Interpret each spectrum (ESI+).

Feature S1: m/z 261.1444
tall, 50-100%: 86.0965 [C5H12N+] / 197.1291 [C10H17N2O2+ loss of CH2O2 + H2O]
medium, 15-50%: 84.0445 [C4H6NO+] / 107.0493 [C7H7O+] / 129.0661 [C5H9N2O2+] / 132.1025 [C6H14NO2+] / 148.0606 [C5H10NO4+] / 221.0922 / 243.1338 [C11H19N2O4+ loss of H2O]
short, 0-15%: 70.0655 [C4H8N+] / 72.0811 [C4H10N+] / 84.0810 [C5H10N+] / 102.0551 [C4H8NO2+] / 110.0715 / 129.1026 [C6H13N2O+] / 136.0764 [C8H10NO+] / 193.0977 [C10H13N2O2+ loss of CH8O3] / 198.1326 / 261.1447 [C11H21N2O5+ precursor]
Call: Likely formula C11H20N2O5 ([M+H]+, ion C11H21N2O5+). Likely class: Carboxylic acids and derivatives. (p = 0.96). Retention time: 1.3 min.
Structure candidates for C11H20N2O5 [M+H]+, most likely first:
Glu-Leu, CC(C)CC(NC(=O)C(N)CCC(=O)O)C(=O)O, p=0.19
glutamylisoleucine, CCC(C)C(NC(=O)C(N)CCC(=O)O)C(=O)O, p=0.10
none of these, p=0.71

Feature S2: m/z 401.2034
tall, 50-100%: 70.0654 [C4H8N+] / 245.1133 [C10H17N2O5+]
medium, 15-50%: 72.0810 [C4H10N+] / 102.0552 [C4H8NO2+] / 127.0870 [C6H11N2O+] / 148.0606 [C5H10NO4+] / 302.1343 [C12H20N3O6+ loss of C5H9NO] / 401.2027 [C17H29N4O7+ precursor]
short, 0-15%: 84.0445 [C4H6NO+] / 84.0809 [C5H10N+] / 86.0966 [C5H12N+] / 129.1026 [C6H13N2O+] / 155.0815 [C7H11N2O2+] / 169.1337 [C9H17N2O+] / 181.0976 [C9H13N2O2+] / 209.0925 [C10H13N2O3+] / 217.1179 [C9H17N2O4+]
Call: Likely formula C17H28N4O7 ([M+H]+, ion C17H29N4O7+). Likely class: Polypeptides. (p = 0.98). Retention time: 1.3 min.
Structure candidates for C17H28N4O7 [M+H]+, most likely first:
CC(C)C(N)C(=O)NCC(=O)N1CCCC1C(=O)NC(CCC(=O)O)C(=O)O (in silico), p=0.17
none of these, p=0.83

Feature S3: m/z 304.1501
tall, 50-100%: 86.0965 [C5H12N+]
medium, 15-50%: 70.0655 [C4H8N+] / 74.0604 [C3H8NO+] / 84.0809 [C5H10N+] / 127.0505 [C5H7N2O2+] / 132.1024 [C6H14NO2+] / 145.0612 [C5H9N2O3+] / 201.1240 [C9H17N2O3+]
short, 0-15%: 72.0811 [C4H10N+] / 84.0445 [C4H6NO+] / 88.0394 [C3H6NO2+] / 101.0710 [C4H9N2O+] / 110.0716 [C5H8N3+] / 116.0708 [C5H10NO2+] / 120.0813 [C8H10N+] / 127.0870 [C6H11N2O+] / 129.1026 [C6H13N2O+] / 172.9529 / 173.0562 [C6H9N2O4+] / 183.1131 [C9H15N2O2+] / 202.1280 / 247.1300 [C10H19N2O5+ loss of C2H3NO] / 283.1003
Call: Likely formula C12H21N3O6 ([M+H]+, ion C12H22N3O6+). (p = 0.98). Retention time: 1.3 min.
Structure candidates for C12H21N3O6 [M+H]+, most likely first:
Gly-Asp-Ile, CCC(C)C(NC(=O)C(CC(=O)O)NC(=O)CN)C(=O)O, p=0.11
none of these, p=0.89

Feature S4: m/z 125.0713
tall, 50-100%: 84.0445 [C4H6NO+ loss of C2H3N] / 125.0713 [C6H9N2O+ precursor]
short, 0-15%: 56.0500 [C3H6N+ loss of C3H3NO] / 81.0145 / 82.0653 [C5H8N+ loss of HNCO] / 84.0809 / 97.0761 [C5H9N2+ loss of CO] / 108.0445 [C6H6NO+ loss of NH3]
Call: The ion is C6H9N2O+. (p = 1.00). Retention time: 1.3 min.

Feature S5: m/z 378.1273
tall, 50-100%: 378.1273 [C15H21N3NaO7+ precursor]
medium, 15-50%: 70.0655 [C4H8N+] / 231.0743 [C10H12N2NaO3+] / 249.0847 [C10H14N2NaO4+]
short, 0-15%: 52.9998 [CH2NaO+] / 71.0951 / 72.0812 [C4H10N+] / 73.9812 / 84.0446 [C4H6NO+] / 84.0809 [C5H10N+] / 86.0965 [C5H12N+] / 100.0452 / 110.0713 [C5H8N3+] / 114.8666 / 117.0949 / 129.1025 [C6H13N2O+] / 157.1337 [C8H17N2O+] / 162.1564 / 175.8688 / 181.0976 [C9H13N2O2+] / 185.1293 [C9H17N2O2+] / 201.8149 / 205.0755 [C14H9N2+] / 235.1556 / 236.7798 / 292.8800
Call: The ion is C15H21N3NaO7+. Another ion of the same compound would help confirm this. (p = 0.97). Retention time: 1.3 min.

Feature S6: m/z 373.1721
tall, 50-100%: 70.0655 [C4H8N+] / 102.0551 [C4H8NO2+] / 148.0608 [C5H10NO4+] / 181.0976 [C9H13N2O2+] / 209.0923 [C10H13N2O3+]
medium, 15-50%: 84.0444 [C4H6NO+] / 84.0809 [C5H10N+] / 86.0965 [C5H12N+] / 129.1027 [C6H13N2O+] / 130.0505 [C5H8NO3+]
short, 0-15%: 70.0290 [C3H4NO+] / 72.0811 [C4H10N+] / 110.0717 [C5H8N3+] / 116.0708 [C5H10NO2+] / 127.0870 [C6H11N2O+] / 130.0866 [C6H12NO2+] / 147.0766 [C5H11N2O3+] / 147.1132 [C6H15N2O2+] / 182.1011 / 245.1134 [C10H17N2O5+] / 338.1349 [C15H20N3O6+ loss of H2O + NH3] / 356.1458 [C15H22N3O7+ loss of NH3]
Call: Likely formula C15H24N4O7 ([M+H]+, ion C15H25N4O7+). (p = 0.75). Retention time: 1.3 min.

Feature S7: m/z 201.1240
tall, 50-100%: 86.0965 [C5H12N+] / 173.1288 [C8H17N2O2+ loss of CO] / 201.1239 [C9H17N2O3+ precursor]
medium, 15-50%: 60.0449 [C2H6NO+] / 87.0554 [C3H7N2O+] / 102.0915 [C5H12NO+ loss of C4H5NO2] / 128.1073 [C7H14NO+ loss of C2H3NO2] / 153.1025 [C8H13N2O+ loss of CH4O2] / 155.0656
short, 0-15%: 56.9653 / 62.0604 [C2H8NO+] / 87.0998 / 97.9915 / 114.0916 [C6H12NO+ loss of C3H5NO2] / 116.0022 / 118.0521 / 132.0496 / 141.1027 [C7H13N2O+ loss of C2H4O2] / 144.0596 / 155.1179 [C8H15N2O+ loss of CH2O2] / 156.1020 [C8H14NO2+ loss of CH3NO] / 164.0707 / 170.0709 / 174.1320 / 183.1133 [C9H15N2O2+ loss of H2O]
Call: The ion is C9H17N2O3+. Possibly formed in the source. (p = 0.99). Retention time: 1.3 min.

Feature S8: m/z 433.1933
tall, 50-100%: 86.0965 [C5H12N+]
medium, 15-50%: 148.0607 [C5H10NO4+]
short, 0-15%: 70.0654 [C4H8N+] / 87.0999 / 102.0552 [C4H8NO2+] / 127.0506 [C5H7N2O2+] / 173.0559 [C6H9N2O4+] / 261.1448 [C11H21N2O5+] / 286.1401 [C12H20N3O5+]
Call: Likely formula C17H28N4O9 ([M+H]+, ion C17H29N4O9+). (p = 0.99). Retention time: 1.3 min.
Structure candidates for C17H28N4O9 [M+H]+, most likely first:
CC(C)CC(NC(=O)C(CC(=O)O)NC(=O)CN)C(=O)NC(CCC(=O)O)C(=O)O (in silico), p=0.19
none of these, p=0.81

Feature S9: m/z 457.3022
tall, 50-100%: 70.0654 [C4H8N+] / 229.1547 [C11H21N2O3+]
medium, 15-50%: 230.1591
short, 0-15%: 71.0688 / 183.1496 [C10H19N2O+]
Call: The ion is C22H41N4O6+. Likely class: Carboxylic acids and derivatives. (p = 0.98). Retention time: 1.4 min.

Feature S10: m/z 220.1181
tall, 50-100%: 90.0550 [C3H8NO2+]
medium, 15-50%: 116.0344 [C4H6NO3+ (*C(=O)NCCC(=O)O)] / 175.0869 / 184.0973 [C9H14NO3+ loss of 2 H2O] / 202.1080 [C9H16NO4+ loss of H2O] / 220.1180 [C9H18NO5+ precursor]
short, 0-15%: 72.0447 [C3H6NO+] / 85.0649 [C5H9O+] / 98.0237 [C4H4NO2+] / 103.0755 [C5H11O2+ (*C(O)C(C)(C)CO)] / 124.0760 [C7H10NO+ loss of C2H8O4] / 142.0866 [C7H12NO2+ loss of C2H6O3] / 158.0600
Call: [M+H]+ of pantothenic acid (C9H17NO5); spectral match. OC(=O)CCNC(=O)C(O)C(C)(C)CO. Belongs to Organooxygen compounds. Retention time: 1.4 min.

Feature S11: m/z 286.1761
tall, 50-100%: 116.0708 [C5H10NO2+]
medium, 15-50%: 72.0810 [C4H10N+] / 143.1182 [C7H15N2O+]
short, 0-15%: 70.0654 [C4H8N+] / 117.0741 / 171.1129 [C8H15N2O2+]
Call: Likely formula C13H23N3O4 ([M+H]+, ion C13H24N3O4+). Likely class: Carboxylic acids and derivatives. (p = 1.00). Retention time: 1.4 min.
Structure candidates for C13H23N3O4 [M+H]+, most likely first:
Ala-Val-Pro, CC(N)C(=O)NC(C(=O)N1CCCC1C(=O)O)C(C)C, p=0.51
Val-Ala-Pro, CC(NC(=O)C(N)C(C)C)C(=O)N1CCCC1C(=O)O, p=0.04
CC(C)CC(N)C(=O)NCC(=O)N1CCCC1C(=O)O, p=0.04
none of these, p=0.41

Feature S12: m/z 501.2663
tall, 50-100%: 70.0654 [C4H8N+] / 157.1336 [C8H17N2O+] / 203.1032 [C8H15N2O4+]
medium, 15-50%: 86.0966 [C5H12N+] / 185.1291 [C9H17N2O2+] / 299.1731 [C15H25NO5+•] / 317.1452 [C12H21N4O6+]
short, 0-15%: 70.0290 [C3H4NO+] / 78.0916 / 86.0173 / 87.0554 [C3H7N2O+] / 163.1077 [C6H15N2O3+] / 204.1070 / 290.3280 / 300.1197 [C12H18N3O6+] / 401.1427 [C14H21N6O8+]
Call: Likely formula C21H36N6O8 ([M+H]+, ion C21H37N6O8+). Likely class: Polypeptides. (p = 0.96). Retention time: 1.4 min.
Structure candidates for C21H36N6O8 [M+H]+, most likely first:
CC(C)CC(NC(=O)C(C)N)C(=O)NC(CC(N)=O)C(=O)N1CCCC1C(=O)NC(CO)C(=O)O (in silico), p=0.16
CC(C)CC(NC(=O)C(C)N)C(=O)NC(CC(N)=O)C(=O)NC(CO)C(=O)N1CCCC1C(=O)O, p=0.03
none of these, p=0.81

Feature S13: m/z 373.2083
tall, 50-100%: 70.0654 [C4H8N+] / 127.0869 [C6H11N2O+] / 155.0817 [C7H11N2O2+]
medium, 15-50%: 86.0966 [C5H12N+] / 268.1660 [C13H22N3O3+]
short, 0-15%: 84.0446 [C4H6NO+] / 102.0552 [C4H8NO2+] / 129.1026 [C6H13N2O+] / 148.0607 [C5H10NO4+] / 156.0850 / 209.0923 [C10H13N2O3+] / 215.1391 [C10H19N2O3+] / 240.1707 [C12H22N3O2+]
Call: Likely formula C16H28N4O6 ([M+H]+, ion C16H29N4O6+). Likely class: Polypeptides. (p = 1.00). Retention time: 1.4 min.

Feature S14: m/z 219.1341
tall, 50-100%: 60.0448 [C2H6NO+] / 86.0965 [C5H12N+] / 132.1023 [C6H14NO2+ loss of C3H5NO2] / 173.1288 [C8H17N2O2+ loss of CH2O2]
medium, 15-50%: 90.0550 [C3H8NO2+] / 202.1079 [C9H16NO4+ loss of NH3] / 219.1341 [C9H19N2O4+ precursor]
short, 0-15%: 87.0553 [C3H7N2O+] / 116.0345 / 124.0762 / 133.1057 / 174.1323 / 184.0972 [C9H14NO3+ loss of H2O + NH3]
Call: [M+H]+, C9H18N2O4, CC(C)CC(NC(=O)C(N)CO)C(=O)O, Serylleucine [level 2] Regioisomers cannot be ruled out by MS2. (Organic acids and derivatives > Carboxylic acids and derivatives). Retention time: 1.4 min.

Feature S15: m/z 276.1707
tall, 50-100%: 259.1441 [C15H19N2O2+ loss of NH3] / 276.1706 [C15H22N3O2+ precursor]
medium, 15-50%: 84.0809 [C5H10N+] / 120.0810 [C8H10N+] / 175.0868 [C10H11N2O+] / 231.1491 [C14H19N2O+ loss of CH3NO] / 260.1475
short, 0-15%: 91.0542 [C7H7+] / 112.0758 [C6H10NO+] / 129.1026 [C6H13N2O+] / 130.0656 [C9H8N+] / 186.1283 [C13H16N+ loss of C2H6N2O2] / 203.0821 [C11H11N2O2+ loss of C4H11N]
Call: The ion is C15H22N3O2+. Likely class: Carboxylic acids and derivatives. (p = 1.00). Retention time: 1.5 min.
Structure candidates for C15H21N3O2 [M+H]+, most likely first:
3-(4-aminobutyl)-6-benzylpiperazine-2,5-dione, NCCCCC1NC(=O)C(Cc2ccccc2)NC1=O, p=0.41
none of these, p=0.59

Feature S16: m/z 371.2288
tall, 50-100%: 371.2289 [C17H31N4O5+ precursor]
medium, 15-50%: 70.0654 [C4H8N+] / 84.0809 [C5H10N+] / 86.0965 [C5H12N+] / 127.0870 [C6H11N2O+] / 129.0662 [C5H9N2O2+] / 129.1025 [C6H13N2O+] / 130.0867 [C6H12NO2+] / 147.1131 [C6H15N2O2+] / 155.0816 [C7H11N2O2+] / 197.1292 [C10H17N2O2+]
short, 0-15%: 72.0810 [C4H10N+] / 84.0445 [C4H6NO+] / 85.0926 / 131.0897 / 181.0976 [C9H13N2O2+] / 198.1328 / 215.1388 [C10H19N2O3+] / 240.1716 [C12H22N3O2+] / 270.1808 [C13H24N3O3+] / 322.6746
Call: The ion is C17H31N4O5+. Likely class: Polypeptides. (p = 1.00). Retention time: 1.5 min.
Structure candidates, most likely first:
Pyroglutamylisoleucyllysine, CCC(C)C(NC(=O)C1CCC(=O)N1)C(=O)NC(CCCCN)C(=O)O as [M+H]+, p=0.21
PyroGlu-Leu-Lys, CC(C)CC(NC(=O)C1CCC(=O)N1)C(=O)NC(CCCCN)C(=O)O as [M+H]+, p=0.07
glutamylisoleucyllysine, CCC(C)C(NC(=O)C(N)CCC(=O)O)C(=O)NC(CCCCN)C(=O)O as [M+H-H2O]+, p=0.04
glutamylleucyllysine, CC(C)CC(NC(=O)C(N)CCC(=O)O)C(=O)NC(CCCCN)C(=O)O as [M+H-H2O]+, p=0.04
none of these, p=0.64

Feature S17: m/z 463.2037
tall, 50-100%: 86.0965 [C5H12N+] / 245.0769 [C9H13N2O6+]
medium, 15-50%: 217.0820 [C8H13N2O5+] / 219.1340 [C9H19N2O4+]
short, 0-15%: 84.0445 [C4H6NO+] / 102.0549 [C4H8NO2+] / 130.0501 [C5H8NO3+] / 182.0453 [C8H8NO4+] / 199.0719 [C8H11N2O4+] / 201.1240 [C9H17N2O3+] / 246.0801
Call: Likely formula C18H30N4O10 ([M+H]+, ion C18H31N4O10+). Likely class: Polypeptides. (p = 0.99). Retention time: 1.5 min.
Structure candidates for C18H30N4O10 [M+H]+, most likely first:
CC(C)CC(NC(=O)C(CCC(=O)O)NC(=O)C(N)CC(=O)O)C(=O)NC(CO)C(=O)O (in silico), p=0.06
CCC(C)C(NC(=O)C(CCC(=O)O)NC(=O)C(N)CC(=O)O)C(=O)NC(CO)C(=O)O (in silico), p=0.04
none of these, p=0.90

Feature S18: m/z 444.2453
tall, 50-100%: 70.0654 [C4H8N+] / 215.1391 [C10H19N2O3+]
medium, 15-50%: 140.0711 [C7H10NO2+] / 184.1086 [C8H14N3O2+]
short, 0-15%: 72.0810 [C4H10N+] / 83.0605 [C4H7N2+] / 185.0925 [C8H13N2O3+] / 212.1033 [C9H14N3O3+] / 216.1427 / 230.1136 [C9H16N3O4+] / 426.2356 [C19H32N5O6+ loss of H2O]
Call: Likely formula C19H33N5O7 ([M+H]+, ion C19H34N5O7+). Likely class: Carboxylic acids and derivatives. (p = 1.00). Retention time: 1.5 min.
Structure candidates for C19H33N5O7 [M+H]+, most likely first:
CC(C)C(NC(=O)C1CCCN1C(=O)C(NC(=O)C(N)CCC(N)=O)C(C)O)C(=O)O (in silico), p=0.18
none of these, p=0.82

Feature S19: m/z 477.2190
tall, 50-100%: 203.1031 [C8H15N2O4+] / 229.1184 [C10H17N2O4+]
medium, 15-50%: 74.0603 [C3H8NO+] / 86.0965 [C5H12N+] / 102.0551 [C4H8NO2+] / 118.0866 [C5H12NO2+] / 140.0710 [C7H10NO2+] / 168.0658 [C8H10NO3+] / 183.1134 [C9H15N2O2+] / 231.0976 [C9H15N2O5+] / 247.1289 [C10H19N2O5+]
short, 0-15%: 72.0811 [C4H10N+] / 84.0445 [C4H6NO+] / 84.0711 / 101.0711 [C4H9N2O+] / 120.9110 / 185.0929 [C8H13N2O3+] / 213.0868 [C9H13N2O4+] / 230.1221 / 245.0769 [C9H13N2O6+] / 326.1145 / 360.1392 / 379.1954 / 383.6592
Call: Likely formula C19H32N4O10 ([M+H]+, ion C19H33N4O10+). Likely class: Polypeptides. (p = 0.98). Retention time: 1.5 min.
Structure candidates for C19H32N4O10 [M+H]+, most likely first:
CC(C)C(NC(=O)C(CCC(=O)O)NC(=O)C(CCC(=O)O)NC(=O)C(N)C(C)O)C(=O)O (in silico), p=0.16
none of these, p=0.84

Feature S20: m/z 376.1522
tall, 50-100%: 70.0654 [C4H8N+] / 86.0965 [C5H12N+] / 132.1022 [C6H14NO2+] / 150.0585 [C5H12NO2S+] / 181.0975 [C9H13N2O2+] / 209.0924 [C10H13N2O3+]
medium, 15-50%: 84.0445 [C4H6NO+] / 104.0529 [C4H10NS+] / 133.0323 [C5H9O2S+] / 181.0612 [C8H9N2O3+] / 201.1242 [C9H17N2O3+]
short, 0-15%: 56.0499 [C3H6N+] / 72.0810 [C4H10N+] / 84.0810 [C5H10N+] / 102.0551 [C4H8NO2+] / 110.0714 [C5H8N3+] / 129.1024 [C6H13N2O+] / 183.1134 [C9H15N2O2+] / 199.0721 [C8H11N2O4+] / 199.1078 [C9H15N2O3+] / 227.0667 [C9H11N2O5+] / 227.1142 / 247.1113 [C10H19N2O3S+] / 255.1945 / 330.6675
Call: Likely formula C15H25N3O6S ([M+H]+, ion C15H26N3O6S+). (p = 0.96). Retention time: 1.5 min.
Structure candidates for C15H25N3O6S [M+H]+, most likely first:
Glu-Pro-Met, CSCCC(NC(=O)C1CCCN1C(=O)C(N)CCC(=O)O)C(=O)O, p=0.11
Glu-Met-Pro, CSCCC(NC(=O)C(N)CCC(=O)O)C(=O)N1CCCC1C(=O)O, p=0.10
none of these, p=0.79

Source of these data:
Species: Staphylococcus aureus
MS platform: Q Exactive
Preparation in this study: Culture supernatants sampled every 30 min up to 210 min; reverse phase C18 LC-MS/MS, positive electrospray, Q Exactive.
Method: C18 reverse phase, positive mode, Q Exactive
Medium: RPMI + 10% LB
Material: culture supernatant
Time: 210 min
Dataset: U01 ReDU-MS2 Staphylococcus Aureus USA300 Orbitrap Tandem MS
Keywords: RPMI, CA-MHB, Exo-metabolomics
